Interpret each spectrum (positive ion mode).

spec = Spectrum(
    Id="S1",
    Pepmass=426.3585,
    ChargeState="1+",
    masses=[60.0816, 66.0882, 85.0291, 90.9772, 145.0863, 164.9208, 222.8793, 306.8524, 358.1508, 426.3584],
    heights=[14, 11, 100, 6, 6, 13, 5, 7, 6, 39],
    assignment=["C3H10N+", "", "C4H5O2+", "", "C7H13O3+", "", "", "", "", "C25H48NO4+ precursor"]
)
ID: [M+H]+ of CAR 18:1, C25H47NO4 (rule-based lipid annotation). Double-bond position and branching are not determined. Retention 3.1 min. CE 27.5.

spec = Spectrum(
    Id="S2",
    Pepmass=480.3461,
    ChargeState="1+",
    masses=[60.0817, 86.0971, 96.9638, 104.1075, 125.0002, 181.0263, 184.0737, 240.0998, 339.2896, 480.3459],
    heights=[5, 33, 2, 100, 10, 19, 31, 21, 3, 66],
    assignment=["C3H10N+", "C5H12N+", "", "C5H14NO+", "C2H6O4P+", "C5H10O5P+", "C5H15NO4P+", "C8H19NO5P+", "", "C24H51NO6P+ precursor"]
)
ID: Composition C24H51NO6P+; not identified further. Likely class: Glycerophospholipids. Retention 3.7 min. CE 27.5.

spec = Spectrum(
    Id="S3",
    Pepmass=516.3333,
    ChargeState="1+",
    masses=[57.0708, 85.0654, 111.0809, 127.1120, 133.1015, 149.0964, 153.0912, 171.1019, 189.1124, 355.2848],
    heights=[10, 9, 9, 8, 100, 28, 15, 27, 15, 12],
    assignment=["C4H9+", "C5H9O+", "C7H11O+", "C8H15O+", "C10H13+", "C10H13O+", "C9H13O2+", "C9H15O3+", "C9H17O4+", "C21H39O4+"]
)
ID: Ion formula probably C30H46NO6+. Retention 3.1 min. CE 27.5.

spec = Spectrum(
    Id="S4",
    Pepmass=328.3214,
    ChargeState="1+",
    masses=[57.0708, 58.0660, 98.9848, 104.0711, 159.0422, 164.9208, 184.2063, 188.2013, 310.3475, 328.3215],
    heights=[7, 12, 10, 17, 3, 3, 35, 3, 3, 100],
    assignment=["C4H9+", "C3H8N+", "", "C4H10NO2+", "", "", "C12H26N+", "C11H26NO+", "", "C20H42NO2+ precursor"]
)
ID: Composition C20H42NO2+; not identified further. Retention 3.1 min. CE 27.5.

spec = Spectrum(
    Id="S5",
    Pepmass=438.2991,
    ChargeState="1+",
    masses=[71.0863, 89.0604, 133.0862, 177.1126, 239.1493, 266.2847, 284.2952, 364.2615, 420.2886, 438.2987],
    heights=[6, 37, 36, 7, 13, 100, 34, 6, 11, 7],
    assignment=["", "", "", "", "", "C18H36N+", "C18H38NO+", "", "", "C21H45NO6P+ precursor"]
)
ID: [M+H]+ of C21H44NO6P. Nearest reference: LPE O-16:1; the fit is partial. Belongs to ether lysophosphatidylethanolamine. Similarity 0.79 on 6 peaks. Retention 3.9 min. CE 27.5.

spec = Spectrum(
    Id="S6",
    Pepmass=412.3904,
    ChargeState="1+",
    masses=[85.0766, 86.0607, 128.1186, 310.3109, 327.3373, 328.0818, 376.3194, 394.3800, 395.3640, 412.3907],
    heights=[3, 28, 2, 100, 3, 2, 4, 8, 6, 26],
    assignment=["", "C4H8NO+", "", "C20H40NO+", "", "", "", "C24H48N3O+ (H2O lost)", "C24H47N2O2+ (NH3 lost)", "C24H50N3O2+ precursor"]
)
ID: Ion C24H50N3O2+, likely [M+H]+ of C24H49N3O2; structure open. Retention 4.0 min. CE 27.5.
Structure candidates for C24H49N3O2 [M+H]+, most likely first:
- N-[2-(2-acetamidoethylamino)ethyl]octadecanamide, CCCCCCCCCCCCCCCCCC(=O)NCCNCCNC(C)=O: 40%
- other: 60%

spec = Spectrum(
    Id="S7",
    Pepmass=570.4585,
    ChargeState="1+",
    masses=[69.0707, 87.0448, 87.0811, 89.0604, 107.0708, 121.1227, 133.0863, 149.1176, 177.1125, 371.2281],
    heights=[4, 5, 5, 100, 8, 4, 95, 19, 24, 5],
    assignment=["C5H9+", "C4H7O2+", "C5H11O+", "C4H9O2+", "C4H11O3+", "", "C6H13O3+", "C7H17O3+", "C8H17O4+", "C16H35O9+"]
)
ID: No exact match. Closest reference: Polidocanol, CCCCCCCCCCCCOCCOCCOCCOCCOCCOCCOCCOCCOCCO ([M+NH4]+ 600.4681), shifted by -30.0106 (-CH2O). Ion C29H64NO9+, neutral C29H60O9. The scaffold is a hypothesis. Retention 3.2 min. CE 27.5.

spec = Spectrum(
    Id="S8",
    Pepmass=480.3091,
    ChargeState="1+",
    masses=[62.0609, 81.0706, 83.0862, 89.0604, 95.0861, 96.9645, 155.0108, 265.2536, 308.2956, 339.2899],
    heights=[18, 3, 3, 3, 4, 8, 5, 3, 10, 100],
    assignment=["C2H8NO+", "", "", "", "C7H11+", "", "C3H8O5P+", "", "C20H38NO+", "C21H39O3+"]
)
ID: LPE 18:1, C23H46NO7P, [M+H]+; lysophosphatidylethanolamine by its class-specific fragments. Retention 3.5 min. CE 27.5.

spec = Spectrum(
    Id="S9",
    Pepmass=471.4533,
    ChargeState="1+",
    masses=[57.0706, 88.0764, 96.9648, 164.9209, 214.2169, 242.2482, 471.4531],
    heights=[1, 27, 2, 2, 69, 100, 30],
    assignment=["", "C4H10NO+", "", "", "C13H28NO+", "C15H32NO+", "C28H59N2O3+ precursor"]
)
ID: C28H59N2O3+ fits the precursor and fragments; [M+H]+ of C28H58N2O3. Structure not assigned. Retention 3.8 min. CE 27.5.

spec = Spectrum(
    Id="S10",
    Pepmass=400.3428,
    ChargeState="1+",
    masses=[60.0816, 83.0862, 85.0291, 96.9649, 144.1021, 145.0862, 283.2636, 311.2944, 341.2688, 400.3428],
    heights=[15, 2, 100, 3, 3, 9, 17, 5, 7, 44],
    assignment=["C3H10N+", "", "C4H5O2+", "", "", "C7H13O3+", "C18H35O2+", "", "", "C23H46NO4+ precursor"]
)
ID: Level 3: CAR 16:0 | C23H45NO4 | [M+H]+. Retention 2.9 min. CE 27.5.

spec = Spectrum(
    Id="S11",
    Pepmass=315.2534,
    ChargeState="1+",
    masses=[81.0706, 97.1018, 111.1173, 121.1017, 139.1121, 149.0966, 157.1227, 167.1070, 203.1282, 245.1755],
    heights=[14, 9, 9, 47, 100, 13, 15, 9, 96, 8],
    assignment=["C6H9+", "C7H13+", "C8H15+", "C9H13+", "C9H15O+", "C10H13O+", "C9H17O2+ from *CCCCC(=O)OCCCC", "C10H15O2+", "C10H19O4+", ""]
)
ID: [M+H]+ of Dibutyl sebacate (C18H34O4); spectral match. CCCCOC(=O)CCCCCCCCC(=O)OCCCC. (Lipids and lipid-like molecules / Fatty Acyls). Retention 3.6 min. CE 27.5.

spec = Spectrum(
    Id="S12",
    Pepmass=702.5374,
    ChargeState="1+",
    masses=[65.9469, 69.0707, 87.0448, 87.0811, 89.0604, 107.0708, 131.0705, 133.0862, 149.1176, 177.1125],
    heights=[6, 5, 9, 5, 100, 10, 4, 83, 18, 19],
    assignment=["", "C5H9+", "C4H7O2+", "C5H11O+", "C4H9O2+", "C4H11O3+", "C6H11O3+", "C6H13O3+", "C7H17O3+", "C8H17O4+"]
)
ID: Ion C35H76NO12+, likely [M+NH4]+ of C35H72O12; structure open. Likely class: Organooxygen compounds. Retention 3.0 min. CE 27.5.
Structure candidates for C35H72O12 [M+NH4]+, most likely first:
- CCCCCCCCCCCCCOCCOCCOCCOCCOCCOCCOCCOCCOCCOCCOCCO: 30%
- CC(C)CCCCCCCCCCOCCOCCOCCOCCOCCOCCOCCOCCOCCOCCOCCO: 8%
- other: 62%

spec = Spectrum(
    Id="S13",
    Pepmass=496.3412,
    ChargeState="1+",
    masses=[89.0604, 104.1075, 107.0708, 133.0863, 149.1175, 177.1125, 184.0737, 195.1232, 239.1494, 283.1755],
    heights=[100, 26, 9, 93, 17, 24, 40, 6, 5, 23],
    assignment=["", "C5H14NO+", "C4H11O3+", "", "C7H17O3+", "", "C5H15NO4P+", "", "", ""]
)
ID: Composition C24H51NO7P+; not identified further. Likely class: Glycerophospholipids. Retention 4.0 min. CE 27.5.

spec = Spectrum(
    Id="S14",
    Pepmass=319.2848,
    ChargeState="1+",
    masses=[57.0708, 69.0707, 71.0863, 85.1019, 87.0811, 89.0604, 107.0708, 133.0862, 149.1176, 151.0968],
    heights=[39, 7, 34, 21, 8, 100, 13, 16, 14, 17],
    assignment=["C4H9+", "", "C5H11+", "C6H13+", "", "", "C4H11O3+", "", "", "C6H15O4+"]
)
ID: Triethylene Glycol Monododecyl Ether, C18H38O4, [M+H]+, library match (level 2). SMILES C(COCCOCCO)OCCCCCCCCCCCC The spectrum does not place double bonds or branches. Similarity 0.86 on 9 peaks. Retention 3.4 min. CE 27.5.

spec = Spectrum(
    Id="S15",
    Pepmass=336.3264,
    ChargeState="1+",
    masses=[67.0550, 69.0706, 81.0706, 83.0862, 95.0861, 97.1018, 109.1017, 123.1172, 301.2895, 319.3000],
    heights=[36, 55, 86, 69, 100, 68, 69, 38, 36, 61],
    assignment=["C5H7+", "C5H9+", "C6H9+", "C6H11+", "C7H11+", "C7H13+", "C8H13+", "C9H15+", "C22H37+ (H2O + NH3 lost)", "C22H39O+ (NH3 lost)"]
)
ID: Composition C22H42NO+; not identified further. Retention 3.2 min. CE 27.5.

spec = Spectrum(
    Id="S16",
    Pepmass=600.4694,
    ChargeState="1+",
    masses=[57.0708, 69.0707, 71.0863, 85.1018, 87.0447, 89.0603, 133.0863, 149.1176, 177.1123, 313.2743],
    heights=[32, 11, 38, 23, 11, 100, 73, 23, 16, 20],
    assignment=["C4H9+", "C5H9+", "C5H11+", "C6H13+", "C4H7O2+", "C4H9O2+", "C6H13O3+", "", "C8H17O4+", ""]
)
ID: C30H62O10, [M+NH4]+: Polidocanol or an isomer (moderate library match). CCCCCCCCCCCCOCCOCCOCCOCCOCCOCCOCCOCCOCCO Branching and double-bond position are not determined by this spectrum. Compound class: Organic oxygen compounds > Organooxygen compounds. Retention 2.9 min. CE 27.5.

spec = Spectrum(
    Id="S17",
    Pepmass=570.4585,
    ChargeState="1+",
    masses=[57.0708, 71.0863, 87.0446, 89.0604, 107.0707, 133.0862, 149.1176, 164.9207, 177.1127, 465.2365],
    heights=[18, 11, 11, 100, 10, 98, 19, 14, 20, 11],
    assignment=["C4H9+", "C5H11+", "C4H7O2+", "C4H9O2+", "C4H11O3+", "C6H13O3+", "C7H17O3+", "", "C8H17O4+", ""]
)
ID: Ion C29H64NO9+, likely [M+NH4]+ of C29H60O9; structure open. Likely class: Organooxygen compounds. Retention 3.7 min. CE 27.5.
Structure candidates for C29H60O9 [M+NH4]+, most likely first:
- CCCCCCCCCCCCCOCCOCCOCCOCCOCCOCCOCCOCCO: 13%
- CCCCCCCCCCCC(C)OCCOCCOCCOCCOCCOCCOCCOCCO: 10%
- CCCCCCCCCCOCCOCCOCCOCCOCCOCCOCCOCCOC(C)C: 5%
- CC(C)CCCCCCCCCCOCCOCCOCCOCCOCCOCCOCCOCCO: 3%
- other: 69%

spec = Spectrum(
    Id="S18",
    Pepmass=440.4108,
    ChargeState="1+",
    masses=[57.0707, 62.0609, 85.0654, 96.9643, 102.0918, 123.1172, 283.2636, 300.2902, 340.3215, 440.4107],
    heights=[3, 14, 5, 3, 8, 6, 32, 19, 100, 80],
    assignment=["", "C2H8NO+", "C5H9O+", "", "C5H12NO+", "C9H15+", "C18H35O2+", "C18H38NO2+", "C21H42NO2+", "C27H54NO3+ precursor"]
)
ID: Ion C27H54NO3+, likely [M+H]+ of C27H53NO3; structure open. Likely class: Fatty Acyls. Retention 3.8 min. CE 27.5.
Structure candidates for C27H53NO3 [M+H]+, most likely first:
- CCCCCCCCCCCCCCCC(=O)OCCN1C(C)(C)CC(O)CC1(C)C (in silico): 20%
- other: 80%

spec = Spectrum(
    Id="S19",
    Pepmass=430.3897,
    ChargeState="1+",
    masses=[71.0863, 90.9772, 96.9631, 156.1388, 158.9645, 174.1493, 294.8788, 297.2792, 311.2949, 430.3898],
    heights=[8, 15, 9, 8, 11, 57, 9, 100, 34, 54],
    assignment=["C5H11+", "", "", "C9H18NO+", "", "C9H20NO2+", "", "C19H37O2+", "C20H39O2+", "C25H52NO4+ precursor"]
)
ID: Ion C25H52NO4+, likely [M+H]+ of C25H51NO4; structure open. Likely class: Fatty Acyls. Retention 3.4 min. CE 27.5.
Structure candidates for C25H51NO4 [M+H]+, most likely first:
- CCCCCCCCCCCCCCCC(=O)OC(C)CN(CC(C)O)CC(C)O (in silico): 13%
- other: 87%

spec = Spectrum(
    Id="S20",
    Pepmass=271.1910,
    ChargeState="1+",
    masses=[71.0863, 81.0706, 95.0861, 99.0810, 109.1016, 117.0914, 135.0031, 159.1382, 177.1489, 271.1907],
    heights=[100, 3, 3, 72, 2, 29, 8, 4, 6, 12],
    assignment=["C5H11+", "", "", "C6H11O+", "", "C6H13O2+", "", "C9H19O2+", "C9H21O3+ (C6H6O lost)", "C15H27O4+ precursor"]
)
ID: Composition C15H27O4+; not identified further. Retention 4.0 min. CE 27.5.

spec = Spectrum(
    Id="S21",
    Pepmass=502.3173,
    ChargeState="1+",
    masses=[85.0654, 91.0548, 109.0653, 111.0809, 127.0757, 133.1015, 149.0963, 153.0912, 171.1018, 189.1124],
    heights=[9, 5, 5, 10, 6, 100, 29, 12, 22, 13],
    assignment=["C5H9O+", "C7H7+", "C7H9O+", "", "", "C10H13+", "C10H13O+", "C9H13O2+", "C9H15O3+", "C9H17O4+"]
)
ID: Level 3: C29H40O6 | [M+NH4]+ | CCCc1ccc(C2OC(C(O)CO)C3OC(c4ccc(CCC)cc4)OC(CCC)C3O2)cc1 or isomer. Compound class: Benzenoids > Benzene and substituted derivatives. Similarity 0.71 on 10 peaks. Retention 3.1 min. CE 27.5.

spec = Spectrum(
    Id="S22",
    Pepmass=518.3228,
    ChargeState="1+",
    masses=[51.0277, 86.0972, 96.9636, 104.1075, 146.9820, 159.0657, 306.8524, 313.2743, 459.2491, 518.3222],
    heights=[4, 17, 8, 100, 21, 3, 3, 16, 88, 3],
    assignment=["", "C5H12N+", "", "C5H14NO+", "C2H5NaO4P+", "", "", "C19H37O3+", "C21H41NaO7P+ (C3H9N lost)", "C24H50NNaO7P+ precursor"]
)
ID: [M+Na]+ of LPC 16:0, C24H50NO7P; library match, given at the level the spectrum supports. (lysophosphatidylcholine). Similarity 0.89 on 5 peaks. Retention 3.3 min. CE 27.5.

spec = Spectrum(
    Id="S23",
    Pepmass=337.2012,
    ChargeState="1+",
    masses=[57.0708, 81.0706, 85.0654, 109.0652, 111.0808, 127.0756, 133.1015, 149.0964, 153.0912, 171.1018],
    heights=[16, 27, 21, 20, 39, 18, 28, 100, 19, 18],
    assignment=["C4H9+", "C6H9+", "C5H9O+", "C7H9O+", "C7H11O+", "C7H11O2+", "C10H13+", "C10H13O+", "C9H13O2+", "C9H15O3+"]
)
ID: Ion C19H29O5+, likely [M+H]+ of C19H28O5; structure open. Retention 3.2 min. CE 27.5.

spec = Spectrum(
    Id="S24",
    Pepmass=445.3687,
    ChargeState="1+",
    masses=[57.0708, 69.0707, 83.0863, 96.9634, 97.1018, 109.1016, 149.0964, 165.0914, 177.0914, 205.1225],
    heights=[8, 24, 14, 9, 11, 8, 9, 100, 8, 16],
    assignment=["C4H9+", "C5H9+", "C6H11+", "", "C7H13+", "C8H13+", "C10H13O+", "C10H13O2+", "C11H13O2+", "C13H17O2+"]
)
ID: Composition C29H49O3+; not identified further. Likely class: Prenol lipids. Retention 3.8 min. CE 27.5.

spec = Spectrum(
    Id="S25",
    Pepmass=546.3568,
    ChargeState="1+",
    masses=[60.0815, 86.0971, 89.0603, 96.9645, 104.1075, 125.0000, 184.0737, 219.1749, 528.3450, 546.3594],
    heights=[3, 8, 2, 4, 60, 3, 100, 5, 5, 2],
    assignment=["", "C5H12N+", "", "", "C5H14NO+", "", "C5H15NO4P+", "C15H23O+", "", "C28H53NO7P+ precursor"]
)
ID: [M+H]+ of LPC 20:3, C28H52NO7P (rule-based lipid annotation). Retention 2.9 min. CE 27.5.

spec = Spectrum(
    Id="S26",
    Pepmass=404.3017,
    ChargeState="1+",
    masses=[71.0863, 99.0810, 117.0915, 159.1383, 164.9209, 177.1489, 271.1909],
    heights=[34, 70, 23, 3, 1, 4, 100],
    assignment=["C5H11+", "C6H11O+", "C6H13O2+", "", "", "C9H21O3+", "C15H27O4+"]
)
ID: Composition C21H42NO6+; not identified further. Retention 3.9 min. CE 27.5.

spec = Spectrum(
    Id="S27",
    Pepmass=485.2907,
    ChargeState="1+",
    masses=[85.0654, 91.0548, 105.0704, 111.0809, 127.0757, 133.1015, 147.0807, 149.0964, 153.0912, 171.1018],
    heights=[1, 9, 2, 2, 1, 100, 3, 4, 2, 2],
    assignment=["", "C7H7+", "C8H9+", "C7H11O+", "", "C10H13+", "C10H11O+", "C10H13O+", "C9H13O2+", ""]
)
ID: C29H40O6, [M+H]+: CCCc1ccc(C2OC(C(O)CO)C3OC(c4ccc(CCC)cc4)OC(CCC)C3O2)cc1 or an isomer (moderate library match). Class: Benzenoids > Benzene and substituted derivatives. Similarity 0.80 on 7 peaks. Retention 3.1 min. CE 27.5.

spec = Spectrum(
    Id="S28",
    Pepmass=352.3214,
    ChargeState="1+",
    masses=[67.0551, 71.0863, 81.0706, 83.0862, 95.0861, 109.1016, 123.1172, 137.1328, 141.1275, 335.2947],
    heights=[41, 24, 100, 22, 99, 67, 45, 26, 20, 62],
    assignment=["C5H7+", "C5H11+", "C6H9+", "C6H11+", "C7H11+", "C8H13+", "C9H15+", "C10H17+", "C9H17O+", ""]
)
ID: Composition C22H42NO2+; not identified further. Retention 3.3 min. CE 27.5.

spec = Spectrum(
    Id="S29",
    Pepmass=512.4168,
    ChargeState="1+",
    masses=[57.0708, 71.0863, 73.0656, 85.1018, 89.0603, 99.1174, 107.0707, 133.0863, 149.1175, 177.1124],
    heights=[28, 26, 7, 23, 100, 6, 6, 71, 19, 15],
    assignment=["C4H9+", "C5H11+", "C4H9O+", "C6H13+", "C4H9O2+", "C7H15+", "C4H11O3+", "C6H13O3+", "", "C8H17O4+"]
)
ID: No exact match. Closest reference: Polidocanol, CCCCCCCCCCCCOCCOCCOCCOCCOCCOCCOCCOCCOCCO ([M+NH4]+ 600.4681), shifted by -88.0524 (-C4H8O2). So [M+NH4]+ of C26H54O8. The scaffold is a hypothesis. Retention 3.1 min. CE 27.5.

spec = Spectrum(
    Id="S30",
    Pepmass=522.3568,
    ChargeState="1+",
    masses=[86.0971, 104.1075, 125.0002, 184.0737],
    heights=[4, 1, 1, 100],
    assignment=["C5H12N+", "", "", "C5H15NO4P+"]
)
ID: Composition C26H53NO7P+; not identified further. Likely class: Glycerophospholipids. Retention 3.1 min. CE 27.5.

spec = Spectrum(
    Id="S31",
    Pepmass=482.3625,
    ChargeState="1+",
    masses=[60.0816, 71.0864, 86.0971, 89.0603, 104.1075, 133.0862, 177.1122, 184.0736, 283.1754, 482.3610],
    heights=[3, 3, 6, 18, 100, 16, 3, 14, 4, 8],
    assignment=["C3H10N+", "C5H11+", "C5H12N+", "", "C5H14NO+", "", "", "C5H15NO4P+", "", "C24H53NO6P+ precursor"]
)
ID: [M+H]+ of C24H52NO6P. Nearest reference: LPC O-16:0; the fit is partial. Alternative with the same formula: PC O-16:0. (ether lysophosphatidylcholine). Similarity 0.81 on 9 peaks. Retention 3.9 min. CE 27.5.

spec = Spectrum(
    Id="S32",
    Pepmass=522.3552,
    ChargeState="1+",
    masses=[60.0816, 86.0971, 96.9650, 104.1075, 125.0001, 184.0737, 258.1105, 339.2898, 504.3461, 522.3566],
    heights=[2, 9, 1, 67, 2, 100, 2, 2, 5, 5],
    assignment=["", "C5H12N+", "", "C5H14NO+", "", "C5H15NO4P+", "", "", "C26H51NO6P+ (H2O lost)", "C26H53NO7P+ precursor"]
)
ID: Fragments are those of a lysophosphatidylcholine. Mass fits LPC 18:1, C26H52NO7P, as [M+H]+. Retention 3.4 min. CE 27.5.

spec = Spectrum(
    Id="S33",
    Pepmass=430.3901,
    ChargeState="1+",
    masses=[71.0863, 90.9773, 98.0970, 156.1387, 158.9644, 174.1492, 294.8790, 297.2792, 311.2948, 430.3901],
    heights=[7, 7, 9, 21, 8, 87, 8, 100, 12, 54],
    assignment=["C5H11+", "", "C6H12N+", "C9H18NO+", "", "C9H20NO2+", "", "C19H37O2+", "C20H39O2+", "C25H52NO4+ precursor"]
)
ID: Ion C25H52NO4+, likely [M+H]+ of C25H51NO4; structure open. Likely class: Fatty Acyls. Retention 3.7 min. CE 27.5.
Structure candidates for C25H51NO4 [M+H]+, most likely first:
- CCCCCCCCCCCCCCCC(=O)OC(C)CN(CC(C)O)CC(C)O (in silico): 13%
- other: 87%

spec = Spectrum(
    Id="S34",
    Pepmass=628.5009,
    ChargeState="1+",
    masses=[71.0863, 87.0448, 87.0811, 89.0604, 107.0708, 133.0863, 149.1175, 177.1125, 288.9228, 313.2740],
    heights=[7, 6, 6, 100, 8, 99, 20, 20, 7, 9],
    assignment=["C5H11+", "C4H7O2+", "C5H11O+", "C4H9O2+", "C4H11O3+", "C6H13O3+", "C7H17O3+", "C8H17O4+", "", "C19H37O3+"]
)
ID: Ion C32H70NO10+, likely [M+NH4]+ of C32H66O10; structure open. Likely class: Organooxygen compounds. Retention 3.8 min. CE 27.5.
Structure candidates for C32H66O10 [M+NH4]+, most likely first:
- CCCCCCCCCCCCCCOCCOCCOCCOCCOCCOCCOCCOCCOCCO: 46%
- other: 54%

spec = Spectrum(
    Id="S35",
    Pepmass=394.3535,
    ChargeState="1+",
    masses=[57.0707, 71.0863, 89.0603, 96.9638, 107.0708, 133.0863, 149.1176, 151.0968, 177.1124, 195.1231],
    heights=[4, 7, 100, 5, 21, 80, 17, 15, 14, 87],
    assignment=["C4H9+", "C5H11+", "", "", "C4H11O3+", "", "C7H17O3+", "C6H15O4+", "", "C8H19O5+"]
)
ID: Ion C21H48NO5+, likely [M+NH4]+ of C21H44O5; structure open. Likely class: Organooxygen compounds. Retention 3.7 min. CE 27.5.
Structure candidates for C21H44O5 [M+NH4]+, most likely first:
- 2-[2-[2-(2-tridecoxyethoxy)ethoxy]ethoxy]ethanol, CCCCCCCCCCCCCOCCOCCOCCOCCO: 9%
- 2-[2-[2-(2-tridecan-7-yloxyethoxy)ethoxy]ethoxy]ethanol, CCCCCCC(CCCCCC)OCCOCCOCCOCCO: 6%
- CCCCCCCCCCCC(C)OCCOCCOCCOCCO (in silico): 4%
- other: 81%

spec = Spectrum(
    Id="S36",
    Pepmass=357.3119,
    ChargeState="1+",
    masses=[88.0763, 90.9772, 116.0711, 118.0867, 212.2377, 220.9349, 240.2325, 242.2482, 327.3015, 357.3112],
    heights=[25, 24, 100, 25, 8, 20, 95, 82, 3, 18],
    assignment=["C4H10NO+", "", "C5H10NO2+", "C5H12NO2+", "C14H30N+", "", "C15H30NO+", "C15H32NO+", "", "C20H41N2O3+ precursor"]
)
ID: Composition C20H41N2O3+; not identified further. Retention 3.9 min. CE 27.5.

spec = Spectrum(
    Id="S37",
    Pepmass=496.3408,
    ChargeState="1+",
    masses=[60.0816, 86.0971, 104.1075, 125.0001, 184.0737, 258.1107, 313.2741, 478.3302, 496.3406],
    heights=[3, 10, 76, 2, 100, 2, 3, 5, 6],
    assignment=["", "C5H12N+", "C5H14NO+", "", "C5H15NO4P+", "", "", "C24H49NO6P+ (H2O lost)", "C24H51NO7P+ precursor"]
)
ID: [M+H]+ of LPC 16:0, C24H50NO7P (rule-based lipid annotation). Retention 3.3 min. CE 27.5.

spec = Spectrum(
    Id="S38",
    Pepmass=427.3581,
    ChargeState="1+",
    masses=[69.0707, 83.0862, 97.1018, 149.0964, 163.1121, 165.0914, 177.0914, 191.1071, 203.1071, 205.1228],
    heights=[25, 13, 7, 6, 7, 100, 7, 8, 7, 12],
    assignment=["C5H9+", "C6H11+", "C7H13+", "C10H13O+", "C11H15O+", "C10H13O2+", "C11H13O2+", "C12H15O2+", "C13H15O2+", "C13H17O2+"]
)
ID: Composition C29H47O2+; not identified further. Likely class: Prenol lipids. Retention 3.7 min. CE 27.5.

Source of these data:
Sample origin: Homo sapiens
Mass spectrometer: Thermo Q Exactive Orbitrap
Preparation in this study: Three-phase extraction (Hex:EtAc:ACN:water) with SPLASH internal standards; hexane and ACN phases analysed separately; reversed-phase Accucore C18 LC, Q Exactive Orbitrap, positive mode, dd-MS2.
Extract: acetonitrile phase (polar lipids)
Clinical group: healthy
Material: adipose tissue
This injection: sample source: Gluteal WAT; chromatography: Reversed phase; Thermo Accucore C18 (150 x 2.1mm,2.6um)
Dataset: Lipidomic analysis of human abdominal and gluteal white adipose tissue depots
